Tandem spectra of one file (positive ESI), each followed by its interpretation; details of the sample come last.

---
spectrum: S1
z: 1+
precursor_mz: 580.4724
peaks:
  57.070: 21  # C4H9+
  67.054: 19  # C5H7+
  69.070: 44  # C5H9+
  86.096: 76  # C5H12N+
  95.086: 43  # C7H11+
  107.086: 18  # C8H11+
  109.101: 19  # C8H13+
  372.290: 100  # C24H38NO2+
  562.462: 76  # C38H60NO2+
  580.473: 78  # C38H62NO3+ precursor
Call: Tentative composition C38H62NO3+. Estimated probability 0.63. Retention 4.3 min.

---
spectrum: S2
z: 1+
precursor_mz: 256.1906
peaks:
  57.070: 3
  73.065: 14  # C4H9O+
  89.060: 9
  97.065: 3
  105.070: 100  # C8H9+
  114.091: 3
  117.091: 3
  135.102: 45  # C6H15O3+
  238.181: 3
  256.191: 3  # C14H26NO3+ precursor
Call: Composition C14H26NO3+; not identified further. Likely class: Benzene and substituted derivatives. Estimated probability 1.00. Retention 4.2 min.

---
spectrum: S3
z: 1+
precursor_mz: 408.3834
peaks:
  57.070: 20  # C4H9+
  67.054: 4  # C5H7+
  95.085: 4  # C7H11+
  109.101: 10  # C8H13+
  110.060: 8  # C6H8NO+
  126.128: 23  # C8H16N+
  154.123: 13  # C9H16NO+
  168.138: 13  # C10H18NO+
  210.185: 100  # C13H24NO+
  408.383: 42  # C26H50NO2+ precursor
Call: Tentative composition C26H50NO2+. Estimated probability 0.61. Retention 4.0 min.

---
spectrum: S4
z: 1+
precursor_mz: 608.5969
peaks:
  57.070: 10  # C4H9+
  67.054: 10  # C5H7+
  79.054: 10  # C6H7+
  81.070: 10  # C6H9+
  82.065: 33  # C5H8N+
  95.085: 10  # C7H11+
  96.081: 13  # C6H10N+
  236.237: 46  # C16H30N+
  250.253: 100  # C17H32N+
  268.264: 16  # C17H34NO+
Call: Likely formula C39H77NO3 ([M+H]+, ion C39H78NO3+). Likely class: Sphingolipids. Estimated probability 0.95. Retention 4.3 min.

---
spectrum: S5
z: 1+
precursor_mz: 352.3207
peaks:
  57.070: 22  # C4H9+
  67.054: 6  # C5H7+
  109.101: 9  # C8H13+
  110.060: 7  # C6H8NO+
  126.128: 24  # C8H16N+
  154.123: 12  # C9H16NO+
  168.138: 12  # C10H18NO+
  210.185: 100  # C13H24NO+
  274.092: 7
  352.321: 37  # C22H42NO2+ precursor
Call: Tentative composition C22H42NO2+. Estimated probability 0.59. Retention 3.7 min.

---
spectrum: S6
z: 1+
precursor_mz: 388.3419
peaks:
  55.055: 22  # C4H7+
  57.070: 34  # C4H9+
  71.086: 24  # C5H11+
  83.049: 14  # C5H7O+
  101.060: 70  # C5H9O2+
  111.044: 71  # C6H7O2+
  129.055: 100  # C6H9O3+
  147.065: 65  # C6H11O4+
  219.175: 7
  259.190: 12  # C14H27O4+
Call: [M+NH4]+ of C22H42O4: Di(2-ethylhexyl) adipate, CCCCC(CC)COC(=O)CCCCC(=O)OCC(CC)CCCC, or an isomer much like it. Likely class: Fatty Acyls. Estimated probability 0.92. Retention 3.6 min.
Chance of each structure for C22H42O4 [M+NH4]+: Di(2-ethylhexyl) adipate, CCCCC(CC)COC(=O)CCCCC(=O)OCC(CC)CCCC (0.45); something else (0.55)

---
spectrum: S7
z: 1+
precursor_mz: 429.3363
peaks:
  57.070: 38  # C4H9+
  85.065: 19  # C5H9O+
  121.101: 7  # C9H13+
  167.107: 26  # C10H15O2+
  181.122: 18  # C11H17O2+
  205.159: 8  # C14H21O+
  219.175: 9  # C15H23O+
  223.169: 100  # C14H23O2+
  373.274: 29  # C24H37O3+
  429.334: 22  # C28H45O3+ precursor
Call: Likely formula C28H44O3 ([M+H]+, ion C28H45O3+). Estimated probability 0.97. Retention 3.6 min.

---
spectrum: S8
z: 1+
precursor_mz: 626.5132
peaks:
  57.070: 14  # C4H9+
  69.070: 49  # C5H9+
  86.096: 100  # C5H12N+
  96.081: 16  # C6H10N+
  114.091: 11  # C6H12NO+
  145.065: 29  # C10H9O+
  187.076: 22  # C12H11O2+
  201.128: 10  # C14H17O+
  581.492: 5  # C39H65O3+
  626.513: 84  # C40H68NO4+ precursor
Call: Level 4: C40H68NO4+. Retention 4.7 min.

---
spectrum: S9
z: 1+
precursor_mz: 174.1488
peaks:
  55.055: 11  # C4H7+
  71.086: 15  # C5H11+
  76.039: 17  # C2H6NO2+
  86.096: 15  # C5H12N+
  114.128: 100  # C7H16N+
  118.065: 12
  128.107: 12  # C7H14NO+
  128.143: 14  # C8H18N+
  132.081: 30
  174.149: 19  # C9H20NO2+ precursor
Call: Likely formula C9H19NO2 ([M+H]+, ion C9H20NO2+). Likely class: Carboxylic acids and derivatives. Estimated probability 0.90. Retention 3.8 min.
Chance of each structure for C9H19NO2 [M+H]+: Imagabalin, CCCC(C)CC(N)CC(=O)O (0.35); 2-Aminononanoic acid, CCCCCCCC(N)C(=O)O (0.04); something else (0.61)

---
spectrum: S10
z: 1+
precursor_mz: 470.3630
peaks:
  57.070: 10  # C4H9+
  69.070: 11  # C5H9+
  71.086: 5  # C5H11+
  96.081: 6  # C6H10N+
  241.159: 6  # C17H21O+
  311.200: 13  # C21H27O2+
  327.268: 14  # C23H35O+
  354.279: 16  # C24H36NO+
  396.290: 7  # C26H38NO2+
  470.361: 100  # C30H48NO3+ precursor
Call: Composition C30H48NO3+; not identified further. Estimated probability 0.98. Retention 3.7 min.

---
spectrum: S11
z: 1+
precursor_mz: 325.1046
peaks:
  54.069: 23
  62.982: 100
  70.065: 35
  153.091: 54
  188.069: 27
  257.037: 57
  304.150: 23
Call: Unassigned. Retention 5.6 min.

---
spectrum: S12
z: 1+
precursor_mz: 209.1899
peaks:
  57.070: 22  # C4H9+ from *CC(C)C
  83.086: 21  # C6H11+
  95.086: 39  # C7H11+
  107.086: 24  # C8H11+
  109.101: 19  # C8H13+
  111.080: 12  # C7H11O+
  125.096: 34  # C8H13O+ from *C#CC(C)(O)CC(C)C
  135.117: 28  # C10H15+
  153.127: 63  # C10H17O+
  209.189: 100  # C14H25O+ precursor
Call: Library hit: 2,4,7,9-Tetramethyl-5-decyne-4,7-diol; C14H26O2; [M+H-H2O]+; CC(C)CC(C)(O)C#CC(C)(O)CC(C)C. Retention 5.4 min.

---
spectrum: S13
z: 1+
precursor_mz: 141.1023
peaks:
  55.054: 19  # C4H7+
  58.065: 22  # C3H8N+
  69.045: 82  # C3H5N2+
  70.065: 19  # C4H8N+
  72.081: 36  # C4H10N+
  95.060: 31  # C5H7N2+
  98.071: 18
  113.107: 16  # C6H13N2+
  123.075: 20
  141.102: 100  # C7H13N2O+ precursor
Call: Composition C7H13N2O+; not identified further. Estimated probability 0.98. Retention 4.4 min.

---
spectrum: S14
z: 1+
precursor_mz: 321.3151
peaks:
  55.055: 30  # C4H7+
  67.054: 23  # C5H7+
  69.070: 47  # C5H9+
  81.070: 33  # C6H9+
  83.086: 34  # C6H11+
  95.086: 31  # C7H11+
  97.101: 27  # C7H13+
  109.101: 18  # C8H13+
  303.305: 17  # C22H39+
  321.315: 100  # C22H41O+ precursor
Call: Composition C22H41O+; not identified further. Estimated probability 1.00. Retention 3.6 min.

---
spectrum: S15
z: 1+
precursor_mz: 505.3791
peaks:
  57.070: 3
  69.045: 55  # C3H5N2+
  203.143: 21  # C14H19O+
  219.174: 100  # C15H23O+
  287.212: 10  # C18H27N2O+
  505.378: 24  # C33H49N2O2+ precursor
Call: Composition C33H49N2O2+; not identified further. Estimated probability 0.98. Retention 4.0 min.

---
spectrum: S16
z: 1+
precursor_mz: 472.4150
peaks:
  122.096: 8  # C8H12N+
  161.083: 7  # C10H11NO+•
  174.128: 33  # C12H16N+
  176.107: 13  # C11H14NO+
  189.151: 9  # C13H19N+•
  202.123: 51  # C13H16NO+
  204.175: 9  # C14H22N+
  217.146: 11  # C14H19NO+•
  232.170: 29  # C15H22NO+
  472.414: 100  # C31H54NO2+ precursor
Call: Tentative composition C31H54NO2+. Estimated probability 0.51. Retention 4.8 min.

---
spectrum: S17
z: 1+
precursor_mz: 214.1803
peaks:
  55.055: 23  # C4H7+
  67.054: 29  # C5H7+
  69.070: 24  # C5H9+
  70.082: 22
  81.070: 50  # C6H9+
  95.086: 100  # C7H11+
  109.101: 25  # C8H13+
  133.101: 19  # C10H13+
  161.132: 27  # C12H17+
  179.143: 19  # C12H19O+
Call: Composition C12H24NO2+; not identified further. Estimated probability 0.99. Retention 4.1 min.

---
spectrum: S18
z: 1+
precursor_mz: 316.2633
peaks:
  86.096: 3  # C5H12N+
  121.966: 1
  202.123: 5  # C13H16NO+
  216.138: 22  # C14H18NO+
  217.146: 13  # C14H19NO+•
  230.154: 7  # C15H20NO+
  231.162: 2
  244.170: 1  # C16H22NO+
  260.201: 1  # C17H26NO+
  316.263: 100  # C21H34NO+ precursor
Call: Likely formula C21H33NO ([M+H]+, ion C21H34NO+). Estimated probability 0.71. Retention 3.6 min.

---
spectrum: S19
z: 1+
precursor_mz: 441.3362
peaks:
  125.096: 4
  203.143: 15  # C14H19O+
  208.146: 3
  219.174: 75  # C15H23O+
  223.169: 100  # C14H23O2+
  385.274: 7  # C25H37O3+
  441.336: 5  # C29H45O3+ precursor
Call: Tentative composition C29H45O3+. Likely class: Benzene and substituted derivatives. Estimated probability 0.78. Retention 4.0 min.

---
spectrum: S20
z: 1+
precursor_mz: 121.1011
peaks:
  53.039: 8  # C4H5+
  79.054: 39  # C6H7+
  81.045: 14
  91.054: 17  # C7H7+
  93.070: 49  # C7H9+
  95.049: 8
  103.055: 13
  105.070: 97  # C8H9+
  119.086: 12
  121.101: 100  # C9H13+ precursor
Call: Composition C9H13+; not identified further. Estimated probability 1.00. Retention 3.7 min.

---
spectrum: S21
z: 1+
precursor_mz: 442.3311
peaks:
  57.070: 19  # C4H9+
  69.070: 13  # C5H9+
  96.081: 11  # C6H10N+
  152.143: 19  # C10H18N+
  198.149: 100  # C11H20NO2+
  230.154: 11  # C15H20NO+
  286.216: 10  # C19H28NO+
  330.206: 5  # C20H28NO3+
  386.269: 10  # C24H36NO3+
  442.331: 99  # C28H44NO3+ precursor
Call: Tentative composition C28H44NO3+. Estimated probability 0.78. Retention 3.6 min.

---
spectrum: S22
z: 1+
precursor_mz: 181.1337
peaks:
  69.045: 9  # C3H5N2+
  70.065: 7  # C4H8N+
  97.076: 6  # C5H9N2+
  116.972: 6
  135.055: 5
  138.103: 5
  139.123: 23  # C8H15N2+
  139.988: 6
  163.122: 11  # C10H15N2+
  181.133: 100  # C10H17N2O+ precursor
Call: Composition C10H17N2O+; not identified further. Estimated probability 0.92. Retention 4.1 min.

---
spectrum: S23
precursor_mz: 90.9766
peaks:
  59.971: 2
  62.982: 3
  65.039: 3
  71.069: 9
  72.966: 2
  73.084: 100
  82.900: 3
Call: No confident match or formula. Retention 5.6 min.

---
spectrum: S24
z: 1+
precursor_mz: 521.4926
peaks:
  55.055: 56  # C4H7+
  57.070: 30  # C4H9+
  67.054: 77  # C5H7+
  69.070: 70  # C5H9+
  81.070: 92  # C6H9+
  83.086: 55  # C6H11+
  95.086: 100  # C7H11+
  97.101: 54  # C7H13+
  109.101: 55  # C8H13+
  111.117: 28  # C8H15+
Call: Tentative composition C34H65O3+. Estimated probability 0.83. Retention 4.2 min.

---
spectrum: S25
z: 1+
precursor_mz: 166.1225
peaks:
  96.045: 1  # C5H6NO+
  109.052: 14  # C6H7NO+•
  120.045: 2
  120.081: 10  # C8H10N+
  124.076: 3  # C7H10NO+
  124.087: 5
  125.082: 2
  148.076: 2
  148.112: 1  # C10H14N+
  166.123: 100  # C10H16NO+ precursor
Call: Composition C10H16NO+; not identified further. Estimated probability 0.99. Retention 3.6 min.

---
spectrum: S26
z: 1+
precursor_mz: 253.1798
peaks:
  57.070: 47  # C4H9+
  67.054: 17  # C5H7+
  81.070: 16  # C6H9+
  95.086: 14  # C7H11+
  97.028: 19  # C5H5O2+
  141.055: 45  # C7H9O3+
  141.091: 15  # C8H13O2+
  179.107: 17  # C11H15O2+
  197.117: 100  # C11H17O3+
  253.180: 19  # C15H25O3+ precursor
Call: Likely formula C15H24O3 ([M+H]+, ion C15H25O3+). Estimated probability 0.90. Retention 4.6 min.
Chance of each structure for C15H24O3 [M+H]+: 5,7-ditert-butyl-8-oxabicyclo[3.2.1]octane-3,6-dione, CC(C)(C)C1C(=O)C2(C(C)(C)C)CC(=O)CC1O2 (0.09); CC(C)(C)CC(=O)C=CC=CC(=O)OC(C)(C)C (in silico) (0.04); something else (0.87)

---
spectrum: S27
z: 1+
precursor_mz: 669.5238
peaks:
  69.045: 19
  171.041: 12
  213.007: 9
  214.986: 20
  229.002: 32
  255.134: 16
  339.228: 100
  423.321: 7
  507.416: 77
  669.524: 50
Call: Unassigned. Retention 4.8 min.

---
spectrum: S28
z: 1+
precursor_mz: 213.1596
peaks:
  88.076: 10  # C4H10NO+
  95.060: 12  # C5H7N2+
  95.086: 25  # C7H11+
  112.112: 8  # C7H14N+
  129.048: 11
  130.123: 100  # C7H16NO+
  172.133: 15  # C9H18NO2+
  177.090: 8
  195.149: 20  # C11H19N2O+
  213.160: 38  # C11H21N2O2+ precursor
Call: Tentative composition C11H21N2O2+. Estimated probability 0.82. Retention 3.7 min.

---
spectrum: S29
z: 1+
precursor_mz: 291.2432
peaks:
  57.070: 3
  123.092: 11  # C7H11N2+
  137.107: 36  # C8H13N2+
  151.123: 4  # C9H15N2+
  183.036: 5
  193.170: 7  # C12H21N2+
  249.233: 100  # C16H29N2+
  261.083: 6
  262.091: 3
  291.241: 9  # C18H31N2O+ precursor
Call: Tentative composition C18H31N2O+. Estimated probability 0.60. Retention 4.1 min.

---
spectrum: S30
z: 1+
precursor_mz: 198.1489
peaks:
  55.054: 5  # C4H7+
  86.060: 20  # C4H8NO+
  91.054: 100  # C7H7+
  109.101: 6  # C8H13+
  124.039: 7
  126.128: 7  # C8H16N+
  168.139: 19  # C10H18NO+
  169.122: 16  # C10H17O2+
  180.101: 11
  198.149: 49  # C11H20NO2+ precursor
Call: Composition C11H20NO2+; not identified further. Estimated probability 0.94. Retention 4.2 min.

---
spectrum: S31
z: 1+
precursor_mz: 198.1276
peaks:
  68.050: 3
  70.065: 3
  86.060: 4
  91.054: 100  # C7H7+
  106.065: 3
  111.092: 3
  169.123: 3
  174.993: 3
  181.101: 3
  198.128: 16  # C14H16N+ precursor
Call: Composition C14H16N+; not identified further. Likely class: Benzene and substituted derivatives. Estimated probability 1.00. Retention 5.4 min.

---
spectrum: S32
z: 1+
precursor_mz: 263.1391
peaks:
  69.045: 72  # C3H5N2+
  85.028: 33  # C4H5O2+
  135.092: 9  # C8H11N2+
  151.076: 3  # C9H11O2+
  167.107: 20  # C10H15O2+
  177.091: 28  # C11H13O2+
  179.118: 3  # C10H15N2O+
  195.102: 63  # C11H15O3+
  203.118: 7  # C12H15N2O+
  263.139: 100  # C14H19N2O3+ precursor
Call: Composition C14H19N2O3+; not identified further. Estimated probability 0.99. Retention 3.9 min.

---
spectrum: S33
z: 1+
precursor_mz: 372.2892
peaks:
  55.055: 4  # C4H7+
  57.070: 10  # C4H9+
  69.070: 24  # C5H9+
  71.086: 5  # C5H11+
  86.096: 58  # C5H12N+
  101.060: 4  # C5H9O2+
  114.091: 10  # C6H12NO+
  219.174: 16  # C15H23O+
  327.269: 4  # C23H35O+
  372.291: 100  # C24H38NO2+ precursor
Call: Composition C24H38NO2+; not identified further. Estimated probability 0.99. Retention 4.6 min.

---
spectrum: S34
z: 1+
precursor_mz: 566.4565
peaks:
  57.070: 44  # C4H9+
  69.070: 53  # C5H9+
  86.096: 93  # C5H12N+
  95.086: 49  # C7H11+
  107.086: 23  # C8H11+
  109.101: 25  # C8H13+
  264.268: 30  # C18H34N+
  358.274: 91  # C23H36NO2+
  548.447: 72  # C37H58NO2+
  566.459: 100  # C37H60NO3+ precursor
Call: The ion is best explained as C37H60NO3+. Retention 4.1 min.

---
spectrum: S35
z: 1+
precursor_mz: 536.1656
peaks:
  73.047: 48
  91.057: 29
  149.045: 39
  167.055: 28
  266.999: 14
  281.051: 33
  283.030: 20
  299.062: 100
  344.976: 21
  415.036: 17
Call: Unassigned. Retention 4.8 min.

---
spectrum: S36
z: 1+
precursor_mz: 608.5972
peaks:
  57.070: 18  # C4H9+
  82.065: 33  # C5H8N+
  93.070: 14  # C7H9+
  96.081: 14  # C6H10N+
  236.238: 47  # C16H30N+
  250.253: 100  # C17H32N+
  268.263: 33  # C17H34NO+
  327.078: 16
  384.146: 13
  552.332: 19
Call: Likely formula C39H77NO3 ([M+H]+, ion C39H78NO3+). Likely class: Sphingolipids. Estimated probability 0.92. Retention 5.0 min.

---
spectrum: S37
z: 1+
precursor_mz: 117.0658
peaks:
  59.060: 29  # C2H7N2+
  71.069: 28
  72.045: 24  # C3H6NO+
  72.081: 26
  74.060: 12  # C3H8NO+
  75.055: 100  # C2H7N2O+
  81.045: 43  # C4H5N2+
  82.052: 30
  100.076: 11
  117.065: 20  # C4H9N2O2+ precursor
Call: Likely formula C4H8N2O2 ([M+H]+, ion C4H9N2O2+). Estimated probability 0.88. Retention 5.2 min.
Chance of each structure for C4H8N2O2 [M+H]+: CC(=O)NNC(C)=O (0.06); N-Acetylglycinamide, CC(=O)NCC(N)=O (0.04); something else (0.90)

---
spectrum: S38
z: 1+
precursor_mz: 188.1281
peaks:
  55.055: 29  # C4H7+
  83.086: 24  # C6H11+
  97.101: 38  # C7H13+
  107.086: 34  # C8H11+
  125.096: 39  # C8H13O+
  135.080: 22  # C9H11O+
  142.123: 27  # C8H16NO+
  152.107: 18  # C9H14NO+
  153.091: 18  # C9H13O2+
  170.118: 100  # C9H16NO2+
Call: Likely formula C9H17NO3 ([M+H]+, ion C9H18NO3+). Likely class: Fatty Acyls. Estimated probability 0.95. Retention 3.7 min.
Chance of each structure for C9H17NO3 [M+H]+: 9-amino-9-oxononanoic acid, NC(=O)CCCCCCCC(=O)O (0.32); 8-amino-7-oxononanoic acid, CC(N)C(=O)CCCCCC(=O)O (0.07); 8-amino-2-methyl-8-oxooctanoic acid, CC(CCCCCC(N)=O)C(=O)O (0.05); something else (0.56)

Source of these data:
Instrument: Q Exactive
Method: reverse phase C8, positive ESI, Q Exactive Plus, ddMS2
Run type: blank
Study: Mice GIMap Large-Intestine Positive
